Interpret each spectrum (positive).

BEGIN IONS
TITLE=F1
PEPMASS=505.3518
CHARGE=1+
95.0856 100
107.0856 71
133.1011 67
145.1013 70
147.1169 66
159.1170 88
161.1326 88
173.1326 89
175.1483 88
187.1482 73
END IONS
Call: C30H49O6+; most likely C30H48O6 as [M+H]+. No structure assigned. Likely class: Prenol lipids. Retention 4.1 min.
Ranked candidates for C30H48O6 [M+H]+: 7% Myrianthic acid, CC1CCC2(C(=O)O)CCC3(C)C(=CCC4C5(C)CC(O)C(O)C(C)(CO)C5CCC43C)C2C1(C)O; 5% CC1(C)CCC23C(=O)OC4(CCC5C6(C)CC(O)C(O)C(C)(CO)C6CCC5(C)C4(C)CC2O)C3C1; 88% not listed

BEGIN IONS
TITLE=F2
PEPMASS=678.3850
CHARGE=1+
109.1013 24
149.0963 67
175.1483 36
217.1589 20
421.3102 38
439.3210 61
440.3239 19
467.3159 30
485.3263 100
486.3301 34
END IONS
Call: Composition C36H56NO11+; not identified further. Retention 4.1 min.

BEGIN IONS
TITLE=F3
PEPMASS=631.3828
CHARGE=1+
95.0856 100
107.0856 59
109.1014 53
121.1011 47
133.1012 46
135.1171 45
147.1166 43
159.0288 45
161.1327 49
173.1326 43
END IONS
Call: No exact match. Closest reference: a known compound, CC(=O)OCC1(C)C(OC(C)=O)CCC2(C)CC3CCC4=C(CC(=O)C5C4(C)CCC(OC(C)=O)C5(C)C)CC3(C)CC21 ([M+H]+ 599.3942), shifted by +31.9898 (+O2). Formula C36H54O9, [M+H]+. Most simply two more oxygens, position undetermined. The scaffold is a hypothesis. Retention 4.2 min.

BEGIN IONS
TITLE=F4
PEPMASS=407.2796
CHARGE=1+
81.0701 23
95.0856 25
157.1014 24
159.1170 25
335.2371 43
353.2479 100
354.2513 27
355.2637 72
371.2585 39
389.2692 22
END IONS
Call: C24H38O5, [M+H]+: CC(CCC(=O)O)C1CCC2C3C(=O)C(O)C4CC(O)CCC4(C)C3CCC12C or an isomer (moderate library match). Retention 4.3 min.

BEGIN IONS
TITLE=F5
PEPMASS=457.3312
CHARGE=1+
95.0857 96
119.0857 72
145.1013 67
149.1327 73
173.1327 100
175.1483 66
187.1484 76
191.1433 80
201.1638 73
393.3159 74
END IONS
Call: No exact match. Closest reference: Asiatic Acid, CC1CCC2(C(=O)O)CCC3(C)C(=CCC4C5(C)CC(O)C(O)C(C)(CO)C5CCC43C)C2C1C ([M+H-H2O]+ 471.3469), shifted by -14.0157 (-CH2). Ion formula C29H45O4+. Treat the relationship as a lead only. Retention 4.3 min.

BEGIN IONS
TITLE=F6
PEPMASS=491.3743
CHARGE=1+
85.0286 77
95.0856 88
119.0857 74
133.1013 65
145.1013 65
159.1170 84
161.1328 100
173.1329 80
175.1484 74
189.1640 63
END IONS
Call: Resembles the [M+H-H2O]+ spectrum of Panaxatriol (CC1(C)CCCC(C)(C2CCC3(C)C2C(O)CC2C4(C)CCC(O)C(C)(C)C4C(O)CC23C)O1, m/z 459.3833); the precursor differs by +O2. That gives C30H51O5+. The scaffold is a hypothesis. Retention 4.4 min.

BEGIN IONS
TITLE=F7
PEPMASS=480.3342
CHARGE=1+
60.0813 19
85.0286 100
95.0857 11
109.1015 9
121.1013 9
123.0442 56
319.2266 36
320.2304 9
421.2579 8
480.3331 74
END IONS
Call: acylcarnitine; CAR 20:4;O2; C27H45NO6; [M+H]+. Only the carbons, unsaturation and extra oxygens of the chain are known. Retention 4.4 min.

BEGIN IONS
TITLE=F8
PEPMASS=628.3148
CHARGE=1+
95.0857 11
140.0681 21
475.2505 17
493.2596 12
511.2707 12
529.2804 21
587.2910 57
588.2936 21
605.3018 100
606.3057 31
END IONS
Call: Not annotated. Retention 4.5 min.

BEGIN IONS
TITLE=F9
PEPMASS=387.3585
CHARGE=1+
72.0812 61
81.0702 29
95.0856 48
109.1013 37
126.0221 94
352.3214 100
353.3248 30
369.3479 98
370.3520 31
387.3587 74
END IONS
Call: C22H47N2O3+; most likely C22H46N2O3 as [M+H]+. No structure assigned. Retention 4.6 min.

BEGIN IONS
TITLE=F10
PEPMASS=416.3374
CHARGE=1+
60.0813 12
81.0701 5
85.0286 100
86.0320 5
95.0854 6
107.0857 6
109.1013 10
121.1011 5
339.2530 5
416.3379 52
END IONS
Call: [M+H]+ of CAR 16:0;O, C23H45NO5 (rule-based lipid annotation). Retention 4.6 min.

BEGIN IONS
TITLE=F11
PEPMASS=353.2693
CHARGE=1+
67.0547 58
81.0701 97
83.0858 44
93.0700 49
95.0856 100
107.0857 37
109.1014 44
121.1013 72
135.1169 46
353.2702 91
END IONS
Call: Composition C21H37O4+; not identified further. Likely class: Fatty Acyls. Retention 4.6 min.

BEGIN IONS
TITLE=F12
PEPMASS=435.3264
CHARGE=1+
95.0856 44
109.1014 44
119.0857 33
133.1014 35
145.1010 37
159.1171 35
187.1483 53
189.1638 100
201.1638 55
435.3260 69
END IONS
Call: Composition C30H43O2+; not identified further. Retention 4.6 min.

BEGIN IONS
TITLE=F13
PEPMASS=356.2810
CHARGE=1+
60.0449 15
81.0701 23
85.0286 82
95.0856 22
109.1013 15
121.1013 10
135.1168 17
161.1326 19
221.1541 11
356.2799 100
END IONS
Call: [M+H]+ of CAR 13:1, C20H37NO4 (rule-based lipid annotation). Retention 4.6 min.

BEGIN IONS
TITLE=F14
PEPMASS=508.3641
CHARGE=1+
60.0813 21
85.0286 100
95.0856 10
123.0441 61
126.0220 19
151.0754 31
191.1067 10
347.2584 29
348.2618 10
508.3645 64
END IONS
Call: Fragments are those of a acylcarnitine. Mass fits CAR 22:4;O2, C29H49NO6, as [M+H]+. Retention 4.8 min.

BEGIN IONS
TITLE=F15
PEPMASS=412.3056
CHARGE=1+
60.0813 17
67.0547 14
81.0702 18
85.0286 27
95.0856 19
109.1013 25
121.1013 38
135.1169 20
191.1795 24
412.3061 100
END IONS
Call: CAR 16:2;O, C23H41NO5, [M+H]+; acylcarnitine by its class-specific fragments. Only the carbons, unsaturation and extra oxygens of the chain are known. Retention 4.8 min.

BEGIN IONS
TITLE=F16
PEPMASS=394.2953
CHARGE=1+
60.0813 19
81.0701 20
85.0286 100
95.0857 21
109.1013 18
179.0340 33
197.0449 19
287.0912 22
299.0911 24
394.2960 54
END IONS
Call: Composition C23H40NO4+; not identified further. Likely class: Fatty Acyls. Retention 4.8 min.

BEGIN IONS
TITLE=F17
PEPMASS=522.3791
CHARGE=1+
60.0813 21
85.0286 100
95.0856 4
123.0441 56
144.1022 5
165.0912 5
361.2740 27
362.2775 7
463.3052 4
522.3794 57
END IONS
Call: C30H52NO6+; most likely C30H51NO6 as [M+H]+. No structure assigned. Likely class: Fatty Acyls. Retention 4.9 min.
Ranked candidates for C30H51NO6 [M+H]+: 18% C[N+](C)(C)CC(CC(=O)[O-])OC(=O)CCCCCCCCCCCCCCCCc1cc(O)cc(O)c1 (in silico); 3% CC(CCCCCCCCCCCCCCc1cc(O)cc(O)c1)C(=O)OC(CC(=O)[O-])C[N+](C)(C)C (in silico); 79% not listed

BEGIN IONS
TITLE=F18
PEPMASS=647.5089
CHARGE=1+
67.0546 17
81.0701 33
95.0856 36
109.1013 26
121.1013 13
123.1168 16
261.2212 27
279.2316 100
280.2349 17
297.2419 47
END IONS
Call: Composition C36H71O9+; not identified further. This ion alone may not settle the call. Retention 4.9 min.

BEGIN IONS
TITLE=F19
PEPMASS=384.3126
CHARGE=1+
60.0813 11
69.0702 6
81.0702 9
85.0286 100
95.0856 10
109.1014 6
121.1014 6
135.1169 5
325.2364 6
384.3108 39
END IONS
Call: Lipid: CAR 15:1 (C22H41NO4, [M+H]+). Retention 5.0 min.

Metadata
Source: Mus musculus
Acquired on: Q Exactive
Preparation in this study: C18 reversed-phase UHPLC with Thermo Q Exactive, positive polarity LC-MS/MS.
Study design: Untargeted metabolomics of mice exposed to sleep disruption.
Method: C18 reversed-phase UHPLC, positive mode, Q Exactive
Strain: C57BL/6N
Treatment: sleep disruption (group not specified)
Study: ONR MouseStudy
Keywords: Sleep disruption
